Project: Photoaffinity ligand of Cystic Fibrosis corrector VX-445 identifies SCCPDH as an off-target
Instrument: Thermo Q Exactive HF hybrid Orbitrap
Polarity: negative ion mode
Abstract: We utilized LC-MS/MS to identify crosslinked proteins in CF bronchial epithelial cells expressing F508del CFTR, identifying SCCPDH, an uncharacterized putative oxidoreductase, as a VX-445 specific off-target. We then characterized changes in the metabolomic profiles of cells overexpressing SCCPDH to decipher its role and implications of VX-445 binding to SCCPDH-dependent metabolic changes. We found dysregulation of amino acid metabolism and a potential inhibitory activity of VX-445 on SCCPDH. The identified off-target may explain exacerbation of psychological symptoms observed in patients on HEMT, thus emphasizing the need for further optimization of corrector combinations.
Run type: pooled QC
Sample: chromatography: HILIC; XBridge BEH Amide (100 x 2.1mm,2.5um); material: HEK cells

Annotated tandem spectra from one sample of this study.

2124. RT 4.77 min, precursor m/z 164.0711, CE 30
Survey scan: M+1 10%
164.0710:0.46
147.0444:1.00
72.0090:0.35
Phenylalanine, NC(Cc1ccccc1)C(=O)O; C9H11NO2, [M-H]-. No standard was run. Class: Carboxylic acids and derivatives.
Ranked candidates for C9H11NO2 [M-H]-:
- Phenylalanine, NC(Cc1ccccc1)C(=O)O 97%
- other 3%

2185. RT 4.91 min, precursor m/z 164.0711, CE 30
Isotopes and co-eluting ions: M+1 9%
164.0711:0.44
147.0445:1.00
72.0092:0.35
Main product ions: 147.0445 C9H7O2-, 72.0092 C2H2NO2-. Phenylalanine, NC(Cc1ccccc1)C(=O)O; C9H11NO2, [M-H]-. No standard was run.
Ranked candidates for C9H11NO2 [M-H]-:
- Phenylalanine, NC(Cc1ccccc1)C(=O)O 97%
- other 3%

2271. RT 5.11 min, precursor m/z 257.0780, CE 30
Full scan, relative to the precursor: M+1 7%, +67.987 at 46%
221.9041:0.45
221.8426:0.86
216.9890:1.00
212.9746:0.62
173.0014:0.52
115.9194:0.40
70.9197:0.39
Unassigned.

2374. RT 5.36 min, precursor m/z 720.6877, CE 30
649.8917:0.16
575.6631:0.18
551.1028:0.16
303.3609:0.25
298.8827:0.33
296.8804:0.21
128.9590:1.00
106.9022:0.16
No annotation.

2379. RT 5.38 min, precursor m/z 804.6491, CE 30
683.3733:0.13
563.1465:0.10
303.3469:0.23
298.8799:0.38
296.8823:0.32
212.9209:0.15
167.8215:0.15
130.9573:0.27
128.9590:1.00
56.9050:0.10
Unknown.

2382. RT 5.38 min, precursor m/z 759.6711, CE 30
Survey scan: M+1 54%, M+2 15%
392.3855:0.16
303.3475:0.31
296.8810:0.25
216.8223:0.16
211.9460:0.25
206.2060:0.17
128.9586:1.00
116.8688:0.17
No confident match or formula.

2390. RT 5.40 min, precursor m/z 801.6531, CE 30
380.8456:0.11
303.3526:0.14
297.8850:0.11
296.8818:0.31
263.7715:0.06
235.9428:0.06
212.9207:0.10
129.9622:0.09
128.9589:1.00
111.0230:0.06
Unknown.

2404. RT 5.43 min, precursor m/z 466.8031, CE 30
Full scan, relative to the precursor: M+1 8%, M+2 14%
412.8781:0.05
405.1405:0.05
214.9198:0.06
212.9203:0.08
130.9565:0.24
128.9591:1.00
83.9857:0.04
Unknown.

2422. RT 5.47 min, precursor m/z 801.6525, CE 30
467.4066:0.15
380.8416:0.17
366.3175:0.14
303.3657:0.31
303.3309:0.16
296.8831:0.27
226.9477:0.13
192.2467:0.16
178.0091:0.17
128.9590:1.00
Unassigned.

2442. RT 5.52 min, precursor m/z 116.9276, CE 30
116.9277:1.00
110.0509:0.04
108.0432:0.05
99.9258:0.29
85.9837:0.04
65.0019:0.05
No annotation.

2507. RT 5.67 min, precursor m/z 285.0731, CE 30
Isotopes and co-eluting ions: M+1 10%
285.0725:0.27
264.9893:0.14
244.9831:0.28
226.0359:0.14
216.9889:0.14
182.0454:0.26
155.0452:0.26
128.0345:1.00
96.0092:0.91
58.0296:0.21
The ion is C11H13N2O7-. Class: Carboxylic acids and derivatives.

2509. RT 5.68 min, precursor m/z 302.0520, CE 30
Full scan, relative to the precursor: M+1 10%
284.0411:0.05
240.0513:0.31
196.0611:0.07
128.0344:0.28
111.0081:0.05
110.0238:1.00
Likely formula C11H13NO9 ([M-H]-, ion C11H12NO9-). Class: Carboxylic acids and derivatives.
Ranked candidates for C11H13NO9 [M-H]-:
- O=C(O)CCC(C(=O)O)N1C(=O)CC(O)(CC(=O)O)C1=O 12%
- O=C(O)C=C(CC(=O)NC(CCC(=O)O)C(=O)O)C(=O)O (in silico) 11%
- other 77%

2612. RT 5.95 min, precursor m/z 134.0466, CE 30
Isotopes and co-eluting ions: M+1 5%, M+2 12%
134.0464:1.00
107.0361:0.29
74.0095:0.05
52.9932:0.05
The ion is C5H4N5-.

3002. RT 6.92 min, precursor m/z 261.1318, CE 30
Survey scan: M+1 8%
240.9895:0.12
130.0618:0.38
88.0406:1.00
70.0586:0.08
The ion is C8H17N6O4-. Class: Carboxylic acids and derivatives.

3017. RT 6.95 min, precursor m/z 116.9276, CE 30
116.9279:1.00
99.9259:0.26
No confident match or formula.

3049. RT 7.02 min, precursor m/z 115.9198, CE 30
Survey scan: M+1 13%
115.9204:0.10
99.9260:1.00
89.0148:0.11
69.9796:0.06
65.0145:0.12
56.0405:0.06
Unknown.

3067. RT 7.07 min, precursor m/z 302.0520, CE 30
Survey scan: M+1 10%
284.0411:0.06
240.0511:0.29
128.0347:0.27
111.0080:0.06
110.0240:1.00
Main product ions: 240.0511 C10H10NO6-, 128.0347 C5H6NO3-, 111.0080 C5H3O3-, 110.0240 C5H4NO2-. Likely formula C11H13NO9 ([M-H]-, ion C11H12NO9-). Class: Carboxylic acids and derivatives.
Ranked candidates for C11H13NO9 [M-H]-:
- O=C(O)CCC(C(=O)O)N1C(=O)CC(O)(CC(=O)O)C1=O 12%
- O=C(O)C=C(CC(=O)NC(CCC(=O)O)C(=O)O)C(=O)O (in silico) 11%
- other 77%

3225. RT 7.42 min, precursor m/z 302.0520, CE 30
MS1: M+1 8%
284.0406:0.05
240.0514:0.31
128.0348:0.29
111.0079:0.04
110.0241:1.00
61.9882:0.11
Peaks explained: 240.0514 C10H10NO6-, 128.0348 C5H6NO3-, 110.0241 C5H4NO2-. The ion is C11H12NO9-. Class: Carboxylic acids and derivatives.

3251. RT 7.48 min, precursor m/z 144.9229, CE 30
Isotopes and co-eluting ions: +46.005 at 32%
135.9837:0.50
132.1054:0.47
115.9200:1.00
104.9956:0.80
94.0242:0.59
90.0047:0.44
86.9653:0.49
Not annotated.

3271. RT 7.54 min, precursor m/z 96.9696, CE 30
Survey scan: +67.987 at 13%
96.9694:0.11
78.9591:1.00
The ion is CH2ClO3-.
Ranked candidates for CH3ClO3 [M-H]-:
- chloromethanetriol, OC(O)(O)Cl 22%
- other 78%

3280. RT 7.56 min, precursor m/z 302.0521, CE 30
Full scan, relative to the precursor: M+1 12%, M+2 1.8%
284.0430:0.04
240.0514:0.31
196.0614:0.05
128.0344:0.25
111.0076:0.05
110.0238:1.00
Likely formula C11H13NO9 ([M-H]-, ion C11H12NO9-). Class: Carboxylic acids and derivatives.
Ranked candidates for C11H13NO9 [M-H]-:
- O=C(O)CCC(C(=O)O)N1C(=O)CC(O)(CC(=O)O)C1=O 12%
- O=C(O)C=C(CC(=O)NC(CCC(=O)O)C(=O)O)C(=O)O (in silico) 11%
- other 77%

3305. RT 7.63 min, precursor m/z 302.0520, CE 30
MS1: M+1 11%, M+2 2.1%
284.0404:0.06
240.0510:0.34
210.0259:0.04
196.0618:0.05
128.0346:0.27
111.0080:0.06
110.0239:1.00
Likely formula C11H13NO9 ([M-H]-, ion C11H12NO9-).
Ranked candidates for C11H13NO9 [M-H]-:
- O=C(O)CCC(C(=O)O)N1C(=O)CC(O)(CC(=O)O)C1=O 12%
- O=C(O)C=C(CC(=O)NC(CCC(=O)O)C(=O)O)C(=O)O (in silico) 11%
- other 77%

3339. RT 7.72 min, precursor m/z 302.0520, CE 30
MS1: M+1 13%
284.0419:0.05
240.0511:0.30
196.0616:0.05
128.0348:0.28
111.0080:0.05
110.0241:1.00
Fragment formulas: 240.0511 C10H10NO6-, 196.0616 C9H10NO4-, 128.0348 C5H6NO3-, 111.0080 C5H3O3-, 110.0241 C5H4NO2-. Likely formula C11H13NO9 ([M-H]-, ion C11H12NO9-). Class: Carboxylic acids and derivatives.
Ranked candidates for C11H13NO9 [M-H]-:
- O=C(O)CCC(C(=O)O)N1C(=O)CC(O)(CC(=O)O)C1=O 12%
- O=C(O)C=C(CC(=O)NC(CCC(=O)O)C(=O)O)C(=O)O (in silico) 11%
- other 77%

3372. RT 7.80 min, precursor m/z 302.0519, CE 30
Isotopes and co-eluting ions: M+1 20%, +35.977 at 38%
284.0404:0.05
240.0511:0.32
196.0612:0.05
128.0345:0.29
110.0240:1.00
Likely formula C11H13NO9 ([M-H]-, ion C11H12NO9-). Class: Carboxylic acids and derivatives.
Ranked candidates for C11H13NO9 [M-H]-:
- O=C(O)CCC(C(=O)O)N1C(=O)CC(O)(CC(=O)O)C1=O 12%
- O=C(O)C=C(CC(=O)NC(CCC(=O)O)C(=O)O)C(=O)O (in silico) 11%
- other 77%

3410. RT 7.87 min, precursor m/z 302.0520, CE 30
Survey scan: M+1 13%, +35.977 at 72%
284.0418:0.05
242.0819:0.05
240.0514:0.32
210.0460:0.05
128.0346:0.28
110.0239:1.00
Likely formula C11H13NO9 ([M-H]-, ion C11H12NO9-). Class: Carboxylic acids and derivatives.
Ranked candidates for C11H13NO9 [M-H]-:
- O=C(O)CCC(C(=O)O)N1C(=O)CC(O)(CC(=O)O)C1=O 12%
- O=C(O)C=C(CC(=O)NC(CCC(=O)O)C(=O)O)C(=O)O (in silico) 11%
- other 77%

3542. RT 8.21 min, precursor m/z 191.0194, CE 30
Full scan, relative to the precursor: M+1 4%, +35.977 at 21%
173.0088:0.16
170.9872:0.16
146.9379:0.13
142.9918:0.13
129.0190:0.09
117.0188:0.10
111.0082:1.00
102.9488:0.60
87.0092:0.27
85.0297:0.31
Neutral formula C6H8O7 ([M-H]-); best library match Citric acid, SMILES O=C(O)CC(O)(CC(=O)O)C(=O)O. Belongs to Organic acids and derivatives / Carboxylic acids and derivatives.

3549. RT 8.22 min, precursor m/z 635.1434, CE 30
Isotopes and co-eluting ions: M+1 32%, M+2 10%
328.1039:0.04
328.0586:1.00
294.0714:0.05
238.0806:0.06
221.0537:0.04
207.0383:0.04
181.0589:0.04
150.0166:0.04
Not annotated.

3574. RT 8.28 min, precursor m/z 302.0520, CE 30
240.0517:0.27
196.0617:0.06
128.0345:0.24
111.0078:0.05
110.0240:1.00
Likely formula C11H13NO9 ([M-H]-, ion C11H12NO9-). Class: Carboxylic acids and derivatives.
Ranked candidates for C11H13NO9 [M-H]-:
- O=C(O)CCC(C(=O)O)N1C(=O)CC(O)(CC(=O)O)C1=O 12%
- O=C(O)C=C(CC(=O)NC(CCC(=O)O)C(=O)O)C(=O)O (in silico) 11%
- other 77%

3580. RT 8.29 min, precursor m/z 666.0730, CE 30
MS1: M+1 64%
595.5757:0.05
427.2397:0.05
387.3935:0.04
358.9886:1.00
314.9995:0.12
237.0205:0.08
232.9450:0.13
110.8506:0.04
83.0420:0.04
No annotation.

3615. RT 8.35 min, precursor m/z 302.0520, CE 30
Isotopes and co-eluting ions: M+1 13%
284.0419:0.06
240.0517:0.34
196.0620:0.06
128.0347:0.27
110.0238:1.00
Likely formula C11H13NO9 ([M-H]-, ion C11H12NO9-). Class: Carboxylic acids and derivatives.
Ranked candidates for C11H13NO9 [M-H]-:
- O=C(O)CCC(C(=O)O)N1C(=O)CC(O)(CC(=O)O)C1=O 12%
- O=C(O)C=C(CC(=O)NC(CCC(=O)O)C(=O)O)C(=O)O (in silico) 11%
- other 77%

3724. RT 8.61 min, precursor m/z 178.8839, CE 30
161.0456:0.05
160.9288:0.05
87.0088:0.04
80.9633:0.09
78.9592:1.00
Unknown.

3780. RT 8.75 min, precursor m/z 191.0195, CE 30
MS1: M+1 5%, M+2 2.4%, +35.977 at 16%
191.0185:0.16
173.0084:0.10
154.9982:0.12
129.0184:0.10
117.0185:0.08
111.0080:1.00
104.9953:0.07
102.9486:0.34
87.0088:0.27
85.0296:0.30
Citric acid, C6H8O7, [M-H]-, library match (level 2). SMILES O=C(O)CC(O)(CC(=O)O)C(=O)O

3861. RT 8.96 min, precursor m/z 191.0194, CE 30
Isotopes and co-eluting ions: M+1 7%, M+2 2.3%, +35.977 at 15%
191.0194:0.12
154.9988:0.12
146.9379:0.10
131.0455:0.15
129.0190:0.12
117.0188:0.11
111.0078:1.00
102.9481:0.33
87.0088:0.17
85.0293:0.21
Likely formula C6H8O7 ([M-H]-, ion C6H7O7-). Class: Carboxylic acids and derivatives.
Ranked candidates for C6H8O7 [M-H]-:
- Citric acid, O=C(O)CC(O)(CC(=O)O)C(=O)O 18%
- Isocitric acid, O=C(O)CC(C(=O)O)C(O)C(=O)O 14%
- 2-(dioxiran-3-ylmethyl)-2-hydroxybutanedioic acid, O=C(O)CC(O)(CC1OO1)C(=O)O 3%
- other 65%

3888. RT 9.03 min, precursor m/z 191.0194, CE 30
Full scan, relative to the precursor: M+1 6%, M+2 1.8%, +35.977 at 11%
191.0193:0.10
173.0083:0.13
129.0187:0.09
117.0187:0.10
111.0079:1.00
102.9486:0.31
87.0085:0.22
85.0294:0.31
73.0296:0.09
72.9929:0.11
Likely formula C6H8O7 ([M-H]-, ion C6H7O7-). Class: Carboxylic acids and derivatives.
Ranked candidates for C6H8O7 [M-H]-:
- Citric acid, O=C(O)CC(O)(CC(=O)O)C(=O)O 19%
- Isocitric acid, O=C(O)CC(C(=O)O)C(O)C(=O)O 14%
- 2-(dioxiran-3-ylmethyl)-2-hydroxybutanedioic acid, O=C(O)CC(O)(CC1OO1)C(=O)O 3%
- other 64%

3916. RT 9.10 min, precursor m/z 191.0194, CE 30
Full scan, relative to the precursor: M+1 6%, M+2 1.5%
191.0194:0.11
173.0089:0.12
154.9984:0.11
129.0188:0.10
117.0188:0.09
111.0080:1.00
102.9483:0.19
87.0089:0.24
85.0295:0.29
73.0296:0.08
Assigned ions: 111.0080 C5H3O3-, 85.0295 C4H5O2-. Neutral formula C6H8O7 ([M-H]-); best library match Citric acid, SMILES O=C(O)CC(O)(CC(=O)O)C(=O)O. The spectrum does not separate it from Isocitric acid (O=C(O)CC(C(=O)O)C(O)C(=O)O). (Carboxylic acids and derivatives)

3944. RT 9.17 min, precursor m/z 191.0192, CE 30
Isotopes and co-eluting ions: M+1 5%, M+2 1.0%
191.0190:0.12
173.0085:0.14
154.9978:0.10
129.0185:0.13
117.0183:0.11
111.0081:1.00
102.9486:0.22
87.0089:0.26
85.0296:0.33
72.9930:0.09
[M-H]-, C6H8O7, O=C(O)CC(O)(CC(=O)O)C(=O)O, Citric acid [level 2] Ambiguous: Isocitric acid (O=C(O)CC(C(=O)O)C(O)C(=O)O) fits too.

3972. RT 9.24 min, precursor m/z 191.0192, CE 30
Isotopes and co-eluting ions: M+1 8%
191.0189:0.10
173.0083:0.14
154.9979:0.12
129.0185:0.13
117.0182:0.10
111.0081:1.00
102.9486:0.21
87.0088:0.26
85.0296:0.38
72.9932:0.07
Fragment formulas: 111.0081 C5H3O3-, 87.0088 C3H3O3-, 85.0296 C4H5O2-. [M-H]- of Citric acid (C6H8O7); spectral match. OC(CC(=O)O)(CC(=O)O)C(=O)O The spectrum does not separate it from Isocitric acid (O=C(O)CC(C(=O)O)C(O)C(=O)O). Class: Carboxylic acids and derivatives.

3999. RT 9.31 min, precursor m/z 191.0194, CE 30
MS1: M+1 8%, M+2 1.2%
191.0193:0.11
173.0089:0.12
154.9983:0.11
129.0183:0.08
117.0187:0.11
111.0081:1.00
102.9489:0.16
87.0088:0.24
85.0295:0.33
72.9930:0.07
Putatively Citric acid (C6H8O7, [M-H]-): O=C(O)CC(O)(CC(=O)O)C(=O)O Alternative with the same formula: Isocitric acid (O=C(O)CC(C(=O)O)C(O)C(=O)O). (Carboxylic acids and derivatives)
